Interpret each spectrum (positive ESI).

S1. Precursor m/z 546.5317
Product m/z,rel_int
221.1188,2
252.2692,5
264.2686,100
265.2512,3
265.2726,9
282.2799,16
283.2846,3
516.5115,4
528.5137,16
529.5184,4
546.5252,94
ceramide; Cer 18:1;O2/18:1; C36H69NO3; [M+H-H2O]+. Double-bond positions are not determined. RT = 394 s.
Assigned peaks: 252.2692 C17H34N+; 264.2686 C18H34N+; 282.2799 C18H36NO+; 516.5115 C35H66NO+ (loss of CH2O); 528.5137 C36H66NO+ (loss of H2O); 546.5252 C36H68NO2+ (precursor)

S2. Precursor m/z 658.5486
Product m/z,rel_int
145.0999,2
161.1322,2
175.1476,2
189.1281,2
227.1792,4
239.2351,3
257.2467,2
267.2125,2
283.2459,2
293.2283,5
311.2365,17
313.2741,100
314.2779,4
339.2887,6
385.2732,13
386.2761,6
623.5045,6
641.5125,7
Fragments are those of a diacylglycerol. Mass fits DG 16:0_22:6, C41H68O5, as [M+NH4]+. Chain lengths come from the fragments; sn-positions and double-bond positions are open. RT = 400 s.
Assigned peaks: 311.2365 C22H31O+; 313.2741 C19H37O3+; 339.2887 C21H39O3+; 385.2732 C25H37O3+; 623.5045 C41H67O4+ (loss of H2O + NH3); 641.5125 C41H69O5+ (loss of NH3)

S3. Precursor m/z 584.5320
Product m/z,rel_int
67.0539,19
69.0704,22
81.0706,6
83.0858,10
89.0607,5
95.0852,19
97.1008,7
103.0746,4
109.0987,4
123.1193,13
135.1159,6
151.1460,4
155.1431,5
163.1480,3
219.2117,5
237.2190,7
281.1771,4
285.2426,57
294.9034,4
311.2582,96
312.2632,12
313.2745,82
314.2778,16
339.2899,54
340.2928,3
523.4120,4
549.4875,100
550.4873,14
Fragments are those of a diacylglycerol. Mass fits DG 32:1, C35H66O5, as [M+NH4]+. RT = 405 s.
Assigned peaks: 67.0539 C5H7+; 69.0704 C5H9+; 81.0706 C6H9+; 83.0858 C6H11+; 95.0852 C7H11+; 97.1008 C7H13+; 135.1159 C10H15+; 155.1431 C10H19O+; 219.2117 C16H27+; 285.2426 C17H33O3+; 311.2582 C19H35O3+; 313.2745 C19H37O3+; 339.2899 C21H39O3+; 549.4875 C35H65O4+ (loss of H2O + NH3)

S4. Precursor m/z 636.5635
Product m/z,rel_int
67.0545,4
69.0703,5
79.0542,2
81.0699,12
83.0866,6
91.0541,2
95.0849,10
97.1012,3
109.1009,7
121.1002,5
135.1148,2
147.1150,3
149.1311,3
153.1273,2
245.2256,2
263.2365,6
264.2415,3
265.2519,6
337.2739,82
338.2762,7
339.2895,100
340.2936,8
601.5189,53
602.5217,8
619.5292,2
Fragments are those of a diacylglycerol. Mass fits DG 18:1_18:2, C39H70O5, as [M+NH4]+. RT = 406 s.
Assigned peaks: 69.0703 C5H9+; 81.0699 C6H9+; 95.0849 C7H11+; 109.1009 C8H13+; 121.1002 C9H13+; 263.2365 C18H31O+; 265.2519 C18H33O+; 337.2739 C21H37O3+; 339.2895 C21H39O3+; 601.5189 C39H69O4+ (loss of H2O + NH3)

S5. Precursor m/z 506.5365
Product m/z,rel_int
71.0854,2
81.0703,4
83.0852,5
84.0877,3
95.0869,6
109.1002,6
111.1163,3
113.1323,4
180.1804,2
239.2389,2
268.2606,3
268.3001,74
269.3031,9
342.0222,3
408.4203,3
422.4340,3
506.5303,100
Likely formula C34H67NO ([M+H]+, ion C34H68NO+). Class: Fatty Acyls. (p = 0.94). RT = 413 s.
Structure candidates for C34H67NO [M+H]+, most likely first: N-[(Z)-octadec-9-enyl]hexadecanamide, CCCCCCCCC=CCCCCCCCCNC(=O)CCCCCCCCCCCCCCC, p=0.51; none of these, p=0.49
Assigned peaks: 81.0703 C6H9+; 83.0852 C6H11+; 109.1002 C8H13+; 111.1163 C8H15+; 113.1323 C8H17+; 268.3001 C18H38N+; 408.4203 C27H54NO+ (loss of C7H14); 422.4340 C28H56NO+ (loss of C6H12); 506.5303 C34H68NO+ (precursor)

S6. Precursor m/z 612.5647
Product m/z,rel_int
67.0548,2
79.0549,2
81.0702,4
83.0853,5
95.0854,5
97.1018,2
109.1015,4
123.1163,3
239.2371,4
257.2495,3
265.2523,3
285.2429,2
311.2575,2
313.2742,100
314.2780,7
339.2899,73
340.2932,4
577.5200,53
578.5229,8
Likely formula C37H70O5 ([M+NH4]+, ion C37H74NO5+). Class: Glycerolipids. (p = 1.00). RT = 417 s.
Assigned peaks: 81.0702 C6H9+; 83.0853 C6H11+; 95.0854 C7H11+; 239.2371 C16H31O+; 313.2742 C19H37O3+; 339.2899 C21H39O3+; 577.5200 C37H69O4+ (loss of H2O + NH3)

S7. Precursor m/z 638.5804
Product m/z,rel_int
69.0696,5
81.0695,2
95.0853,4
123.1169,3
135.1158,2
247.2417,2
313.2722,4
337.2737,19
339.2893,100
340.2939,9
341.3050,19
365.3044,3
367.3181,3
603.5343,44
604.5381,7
Fragments are those of a diacylglycerol. Mass fits DG 18:1_18:1, C39H72O5, as [M+NH4]+. Chain lengths come from the fragments; sn-positions and double-bond positions are open. RT = 420 s.
Assigned peaks: 69.0696 C5H9+; 95.0853 C7H11+; 313.2722 C19H37O3+; 337.2737 C21H37O3+; 339.2893 C21H39O3+; 341.3050 C21H41O3+; 603.5343 C39H71O4+ (loss of H2O + NH3)

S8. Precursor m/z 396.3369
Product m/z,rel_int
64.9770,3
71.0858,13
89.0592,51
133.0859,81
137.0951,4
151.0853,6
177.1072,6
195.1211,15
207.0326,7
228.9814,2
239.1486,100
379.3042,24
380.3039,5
Likely formula C20H42O6 ([M+NH4]+, ion C20H46NO6+). Class: Organooxygen compounds. (p = 0.98). RT = 425 s.
Structure candidates for C20H42O6 [M+NH4]+, most likely first: 2-[2-[2-[2-(2-decoxyethoxy)ethoxy]ethoxy]ethoxy]ethanol, CCCCCCCCCCOCCOCCOCCOCCOCCO, p=0.55; CCCCC(C)CCCCOCCOCCOCCOCCOCCO, p=0.06; CCCCCC(CCC)COCCOCCOCCOCCOCCO, p=0.04; none of these, p=0.35
Assigned peaks: 71.0858 C5H11+; 89.0592 C4H9O2+; 133.0859 C6H13O3+; 239.1486 C10H23O6+ (loss of C10H23N); 379.3042 C20H43O6+ (loss of NH3)

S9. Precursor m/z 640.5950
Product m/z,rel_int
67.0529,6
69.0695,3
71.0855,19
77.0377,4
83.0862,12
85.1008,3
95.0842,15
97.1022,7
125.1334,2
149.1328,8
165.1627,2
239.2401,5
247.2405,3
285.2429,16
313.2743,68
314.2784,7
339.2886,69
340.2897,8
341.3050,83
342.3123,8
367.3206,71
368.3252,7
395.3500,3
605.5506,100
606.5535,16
diacylglycerol; DG 36:1; C39H74O5; [M+NH4]+. Sum composition; the individual chains are not resolved. RT = 429 s.
Assigned peaks: 71.0855 C5H11+; 83.0862 C6H11+; 97.1022 C7H13+; 149.1328 C11H17+; 285.2429 C17H33O3+; 313.2743 C19H37O3+; 339.2886 C21H39O3+; 341.3050 C21H41O3+; 367.3206 C23H43O3+; 605.5506 C39H73O4+ (loss of H2O + NH3)

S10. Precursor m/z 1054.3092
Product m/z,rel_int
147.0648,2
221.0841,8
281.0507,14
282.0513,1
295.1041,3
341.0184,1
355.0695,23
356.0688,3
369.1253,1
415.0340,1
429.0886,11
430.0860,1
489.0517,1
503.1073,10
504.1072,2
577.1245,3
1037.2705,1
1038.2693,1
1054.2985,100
No confident match or formula. RT = 441 s

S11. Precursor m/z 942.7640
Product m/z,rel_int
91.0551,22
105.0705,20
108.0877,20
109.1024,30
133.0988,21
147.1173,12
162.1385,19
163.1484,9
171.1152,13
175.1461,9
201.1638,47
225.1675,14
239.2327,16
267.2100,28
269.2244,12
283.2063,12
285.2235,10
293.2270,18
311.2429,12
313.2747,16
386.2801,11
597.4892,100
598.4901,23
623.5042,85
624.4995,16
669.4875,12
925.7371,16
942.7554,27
Lipid: TG 58:11 (C61H96O6, [M+NH4]+). Sum composition; the individual chains are not resolved. RT = 456 s.
Assigned peaks: 91.0551 C7H7+; 105.0705 C8H9+; 147.1173 C11H15+; 163.1484 C12H19+; 201.1638 C15H21+; 267.2100 C20H27+; 269.2244 C20H29+; 283.2063 C20H27O+; 293.2270 C22H29+; 313.2747 C19H37O3+; 386.2801 C25H38O3+•; 597.4892 C39H65O4+; 623.5042 C41H67O4+; 624.4995 C40H66NO4+; 669.4875 C45H65O4+; 942.7554 C61H100NO6+ (precursor)

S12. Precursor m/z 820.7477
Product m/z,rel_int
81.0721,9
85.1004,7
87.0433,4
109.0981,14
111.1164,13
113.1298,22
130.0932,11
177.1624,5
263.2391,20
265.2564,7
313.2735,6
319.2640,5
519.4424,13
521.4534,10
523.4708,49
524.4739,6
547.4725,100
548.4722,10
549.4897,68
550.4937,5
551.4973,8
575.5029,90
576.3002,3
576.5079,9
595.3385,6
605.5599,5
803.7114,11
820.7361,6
Level 3: TG 48:2 | C51H94O6 | [M+NH4]+. RT = 470 s.
Assigned peaks: 85.1004 C6H13+; 111.1164 C8H15+; 177.1624 C13H21+; 313.2735 C19H37O3+; 319.2640 C21H35O2+; 519.4424 C33H59O4+; 521.4534 C33H61O4+; 523.4708 C33H63O4+; 547.4725 C35H63O4+; 549.4897 C35H65O4+; 575.5029 C37H67O4+; 803.7114 C51H95O6+ (loss of NH3); 820.7361 C51H98NO6+ (precursor)

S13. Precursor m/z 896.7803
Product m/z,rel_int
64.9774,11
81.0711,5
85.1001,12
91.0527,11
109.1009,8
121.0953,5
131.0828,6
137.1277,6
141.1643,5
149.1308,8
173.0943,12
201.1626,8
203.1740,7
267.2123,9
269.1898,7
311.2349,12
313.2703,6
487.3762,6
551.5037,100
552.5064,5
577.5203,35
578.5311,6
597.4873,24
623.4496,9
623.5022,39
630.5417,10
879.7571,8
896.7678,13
Level 3: TG 54:6 | C57H98O6 | [M+NH4]+. RT = 472 s.
Assigned peaks: 85.1001 C6H13+; 109.1009 C8H13+; 141.1643 C10H21+; 201.1626 C15H21+; 269.1898 C19H25O+; 311.2349 C22H31O+; 487.3762 C31H51O4+; 551.5037 C35H67O4+; 577.5203 C37H69O4+; 578.5311 C40H68NO+; 597.4873 C39H65O4+; 623.5022 C41H67O4+; 630.5417 C40H72NO4+; 896.7678 C57H102NO6+ (precursor)

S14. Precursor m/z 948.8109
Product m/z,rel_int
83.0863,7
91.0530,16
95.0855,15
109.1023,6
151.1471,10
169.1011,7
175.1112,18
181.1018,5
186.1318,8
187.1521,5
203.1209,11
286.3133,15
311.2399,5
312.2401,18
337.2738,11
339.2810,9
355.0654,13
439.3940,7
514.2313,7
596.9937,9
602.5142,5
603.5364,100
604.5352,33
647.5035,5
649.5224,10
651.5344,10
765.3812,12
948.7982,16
triacylglycerol; TG 58:8; C61H102O6; [M+NH4]+. Only the total of carbons and double bonds is known. RT = 473 s.
Assigned peaks: 83.0863 C6H11+; 91.0530 C7H7+; 95.0855 C7H11+; 151.1471 C11H19+; 169.1011 C13H13+; 175.1112 C12H15O+; 181.1018 C14H13+; 337.2738 C21H37O3+; 439.3940 C31H51O+; 602.5142 C38H68NO4+; 603.5364 C39H71O4+; 647.5035 C43H67O4+; 649.5224 C43H69O4+; 651.5344 C43H71O4+; 948.7982 C61H106NO6+ (precursor)

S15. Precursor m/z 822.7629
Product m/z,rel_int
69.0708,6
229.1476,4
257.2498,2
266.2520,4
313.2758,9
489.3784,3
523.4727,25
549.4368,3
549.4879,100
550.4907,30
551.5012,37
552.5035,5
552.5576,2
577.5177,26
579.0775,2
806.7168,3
Lipid: TG 48:1 (C51H96O6, [M+NH4]+). RT = 476 s.
Assigned peaks: 69.0708 C5H9+; 523.4727 C33H63O4+; 549.4879 C35H65O4+; 551.5012 C35H67O4+; 577.5177 C37H69O4+

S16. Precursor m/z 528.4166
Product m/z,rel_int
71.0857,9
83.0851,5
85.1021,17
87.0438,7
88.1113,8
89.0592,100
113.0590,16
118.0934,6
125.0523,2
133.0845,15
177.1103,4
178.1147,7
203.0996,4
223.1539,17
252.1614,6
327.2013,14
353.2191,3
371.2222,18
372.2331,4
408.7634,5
Likely formula C26H54O9 ([M+NH4]+, ion C26H58NO9+). Class: Organooxygen compounds. (p = 0.93). RT = 501 s.
Structure candidates for C26H54O9 [M+NH4]+, most likely first: CCCCCCCCCCOCCOCCOCCOCCOCCOCCOCCOCCO, p=0.13; CCCCCCCCC(C)OCCOCCOCCOCCOCCOCCOCCOCCO (in silico), p=0.07; CCCCCCC(CCC)OCCOCCOCCOCCOCCOCCOCCOCCO, p=0.05; none of these, p=0.75
Assigned peaks: 71.0857 C5H11+; 83.0851 C6H11+; 85.1021 C6H13+; 87.0438 C4H7O2+; 89.0592 C4H9O2+; 113.0590 C6H9O2+; 223.1539 C10H23O5+; 327.2013 C14H31O8+

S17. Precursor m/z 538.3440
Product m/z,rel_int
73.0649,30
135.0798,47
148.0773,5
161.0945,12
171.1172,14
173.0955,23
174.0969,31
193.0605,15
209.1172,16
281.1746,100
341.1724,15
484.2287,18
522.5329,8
Likely formula C29H44O8 ([M+NH4]+, ion C29H48NO8+). Class: Benzene and substituted derivatives. (p = 0.91). RT = 514 s.
Structure candidates for C29H44O8 [M+NH4]+, most likely first: COCC(C)OCC(O)COc1ccc(C(C)(C)c2ccc(OCC(O)COC(C)COC)cc2)cc1 (in silico), p=0.19; none of these, p=0.81
Assigned peaks: 73.0649 C4H9O+; 135.0798 C9H11O+; 171.1172 C13H15+; 173.0955 C12H13O+; 209.1172 C12H17O3+; 281.1746 C16H25O4+

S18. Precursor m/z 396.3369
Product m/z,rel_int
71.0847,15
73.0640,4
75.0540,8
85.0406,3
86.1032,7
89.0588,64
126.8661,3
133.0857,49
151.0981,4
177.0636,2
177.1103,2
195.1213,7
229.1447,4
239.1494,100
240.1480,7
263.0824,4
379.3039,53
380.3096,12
Likely formula C20H42O6 ([M+NH4]+, ion C20H46NO6+). Class: Organooxygen compounds. (p = 0.97). RT = 525 s.
Structure candidates for C20H42O6 [M+NH4]+, most likely first: 2-[2-[2-[2-(2-decoxyethoxy)ethoxy]ethoxy]ethoxy]ethanol, CCCCCCCCCCOCCOCCOCCOCCOCCO, p=0.55; CCCCC(C)CCCCOCCOCCOCCOCCOCCO, p=0.06; CCCCCC(CCC)COCCOCCOCCOCCOCCO, p=0.04; none of these, p=0.35
Assigned peaks: 71.0847 C5H11+; 73.0640 C4H9O+; 89.0588 C4H9O2+; 133.0857 C6H13O3+; 195.1213 C8H19O5+; 239.1494 C10H23O6+ (loss of C10H23N); 379.3039 C20H43O6+ (loss of NH3)

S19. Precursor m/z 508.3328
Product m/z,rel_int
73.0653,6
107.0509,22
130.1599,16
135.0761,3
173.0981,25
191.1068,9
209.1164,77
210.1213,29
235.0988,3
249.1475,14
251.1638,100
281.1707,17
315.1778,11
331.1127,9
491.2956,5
Likely formula C28H42O7 ([M+NH4]+, ion C28H46NO7+). Class: Benzene and substituted derivatives. (p = 0.94). RT = 532 s.
Assigned peaks: 73.0653 C4H9O+; 191.1068 C12H15O2+; 209.1164 C12H17O3+; 249.1475 C15H21O3+; 251.1638 C15H23O3+; 315.1778 C16H27O6+ (loss of C12H19NO)

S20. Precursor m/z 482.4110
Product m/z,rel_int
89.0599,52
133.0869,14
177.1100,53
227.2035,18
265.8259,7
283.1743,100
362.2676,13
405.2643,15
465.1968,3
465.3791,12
Likely formula C25H52O7 ([M+NH4]+, ion C25H56NO7+). Class: Organooxygen compounds. (p = 0.90). RT = 549 s.
Structure candidates for C25H52O7 [M+NH4]+, most likely first: CCCCCCCCCCCCCOCCOCCOCCOCCOCCOCCO, p=0.19; CCCCCCCCCCCC(C)OCCOCCOCCOCCOCCOCCO (in silico), p=0.10; none of these, p=0.71
Assigned peaks: 283.1743 C12H27O7+ (loss of C13H29N); 465.3791 C25H53O7+ (loss of NH3)

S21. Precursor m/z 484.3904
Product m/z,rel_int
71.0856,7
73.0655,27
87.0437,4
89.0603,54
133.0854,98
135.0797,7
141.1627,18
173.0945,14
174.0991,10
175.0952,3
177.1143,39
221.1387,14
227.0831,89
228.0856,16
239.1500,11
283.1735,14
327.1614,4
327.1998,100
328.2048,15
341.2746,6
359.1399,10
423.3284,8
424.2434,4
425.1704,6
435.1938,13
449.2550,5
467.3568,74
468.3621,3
Ion formula C24H54NO8+; adduct and structure open. Class: Organooxygen compounds. (p = 1.00). RT = 564 s.
Assigned peaks: 71.0856 C5H11+; 73.0655 C4H9O+; 87.0437 C4H7O2+; 89.0603 C4H9O2+; 133.0854 C6H13O3+; 135.0797 C9H11O+; 141.1627 C10H21+; 177.1143 C11H15NO+•; 221.1387 C10H21O5+; 239.1500 C10H23O6+; 283.1735 C12H27O7+; 327.1998 C14H31O8+ (loss of C10H23N); 423.3284 C22H47O7+ (loss of C2H7NO); 467.3568 C24H51O8+ (loss of NH3)

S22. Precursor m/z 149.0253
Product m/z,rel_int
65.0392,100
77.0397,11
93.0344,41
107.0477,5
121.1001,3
Ion formula C8H5O3+; adduct and structure open. (p = 0.92). RT = 565 s.
Assigned peaks: 65.0392 C5H5+ (loss of C3O3); 93.0344 C6H5O+ (loss of C2O2)

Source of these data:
Instrument: 6560 Q-TOF LC/MS
Study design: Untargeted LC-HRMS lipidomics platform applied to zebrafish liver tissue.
Run type: pooled QC
Data set: Lipidomics of zebrafish liver tissues
MassIVE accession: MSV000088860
